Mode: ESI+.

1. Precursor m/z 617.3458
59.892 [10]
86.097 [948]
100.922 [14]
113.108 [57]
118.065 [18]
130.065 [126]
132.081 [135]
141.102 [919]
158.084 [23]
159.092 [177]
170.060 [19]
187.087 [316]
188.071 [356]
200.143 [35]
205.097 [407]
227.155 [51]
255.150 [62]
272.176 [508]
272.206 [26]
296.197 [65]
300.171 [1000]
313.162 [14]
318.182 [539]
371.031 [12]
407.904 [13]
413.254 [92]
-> C34H45N6O5+; most likely C34H44N6O5 as [M+H]+. No structure assigned. RT = 423 s.
Chance of each structure for C34H44N6O5 [M+H]+: CCC(C)C(NC(=O)C(CC(C)C)NC(=O)C(N)Cc1c[nH]c2ccccc12)C(=O)NC(Cc1c[nH]c2ccccc12)C(=O)O 0.08 | CC(C)CC(N)C(=O)NC(Cc1c[nH]c2ccccc12)C(=O)NC(CC(C)C)C(=O)NC(Cc1c[nH]c2ccccc12)C(=O)O (in silico) 0.04 | other 0.88
Peaks: m/z 86.097 C5H12N+ | m/z 113.108 C6H13N2+ | m/z 130.065 C9H8N+ | m/z 132.081 C9H10N+ | m/z 141.102 C7H13N2O+ | m/z 159.092 C10H11N2+ | m/z 187.087 C11H11N2O+ | m/z 188.071 C11H10NO2+ | m/z 205.097 C11H13N2O2+ | m/z 227.155 C15H19N2+ | m/z 255.150 C16H19N2O+ | m/z 272.176 C16H22N3O+ | m/z 296.197 C15H26N3O3+ | m/z 300.171 C17H22N3O2+ | m/z 318.182 C17H24N3O3+ | m/z 413.254 C23H33N4O3+

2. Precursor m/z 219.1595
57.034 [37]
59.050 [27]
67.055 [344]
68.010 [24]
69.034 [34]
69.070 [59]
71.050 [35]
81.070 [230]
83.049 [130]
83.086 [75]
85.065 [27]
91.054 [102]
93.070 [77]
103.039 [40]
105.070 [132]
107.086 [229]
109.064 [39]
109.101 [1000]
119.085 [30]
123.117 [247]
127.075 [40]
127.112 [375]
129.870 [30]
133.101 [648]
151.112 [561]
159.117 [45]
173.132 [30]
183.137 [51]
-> C11H23O4+; most likely C11H22O4 as [M+H]+. No structure assigned. RT = 433 s.
Peaks: m/z 67.055 C5H7+ | m/z 69.070 C5H9+ | m/z 81.070 C6H9+ | m/z 83.049 C5H7O+ | m/z 83.086 C6H11+ | m/z 91.054 C7H7+ | m/z 93.070 C7H9+ | m/z 105.070 C8H9+ | m/z 107.086 C8H11+ | m/z 109.101 C8H13+ | m/z 123.117 C9H15+ | m/z 127.112 C8H15O+ | m/z 133.101 C10H13+ | m/z 151.112 C10H15O+ | m/z 183.137 C11H19O2+

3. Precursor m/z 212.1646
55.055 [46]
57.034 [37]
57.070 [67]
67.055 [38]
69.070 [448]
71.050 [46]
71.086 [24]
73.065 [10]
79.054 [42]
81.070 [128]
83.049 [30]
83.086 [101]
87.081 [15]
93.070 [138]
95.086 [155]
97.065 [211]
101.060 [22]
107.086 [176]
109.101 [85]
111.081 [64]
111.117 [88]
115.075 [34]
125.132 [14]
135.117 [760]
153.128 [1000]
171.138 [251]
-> Best ion formula, uncertain: C12H22NO2+. RT = 439 s.
Peaks: m/z 55.055 C4H7+ | m/z 57.070 C4H9+ | m/z 69.070 C5H9+ | m/z 71.050 C4H7O+ | m/z 79.054 C6H7+ | m/z 81.070 C6H9+ | m/z 83.086 C6H11+ | m/z 93.070 C7H9+ | m/z 95.086 C7H11+ | m/z 97.065 C6H9O+ | m/z 107.086 C8H11+ | m/z 109.101 C8H13+ | m/z 111.081 C7H11O+ | m/z 111.117 C8H15+ | m/z 135.117 C10H15+ | m/z 153.128 C10H17O+ | m/z 171.138 C10H19O2+

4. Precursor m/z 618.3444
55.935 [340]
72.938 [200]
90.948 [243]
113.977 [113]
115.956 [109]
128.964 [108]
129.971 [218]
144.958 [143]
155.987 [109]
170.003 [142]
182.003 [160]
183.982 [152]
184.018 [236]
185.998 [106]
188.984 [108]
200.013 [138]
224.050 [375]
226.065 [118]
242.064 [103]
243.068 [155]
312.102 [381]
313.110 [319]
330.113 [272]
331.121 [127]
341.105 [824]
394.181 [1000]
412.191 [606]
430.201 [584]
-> Unknown. RT = 440 s

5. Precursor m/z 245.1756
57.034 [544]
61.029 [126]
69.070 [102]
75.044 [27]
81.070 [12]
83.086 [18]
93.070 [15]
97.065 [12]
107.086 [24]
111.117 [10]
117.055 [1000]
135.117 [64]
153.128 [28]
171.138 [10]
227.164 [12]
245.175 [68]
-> C13H25O4+; most likely C13H24O4 as [M+H]+. No structure assigned. RT = 474 s.
Peaks: m/z 57.034 C3H5O+ | m/z 61.029 C2H5O2+ | m/z 69.070 C5H9+ | m/z 117.055 C5H9O3+ | m/z 135.117 C10H15+ | m/z 245.175 precursor

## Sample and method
MS platform: Q Exactive
Run details: material: Cheese; method: reverse phase C18, positive ESI, Q Exactive; extract: methanol-water 1:1
Study: Burger ingredients common human diet
Accession: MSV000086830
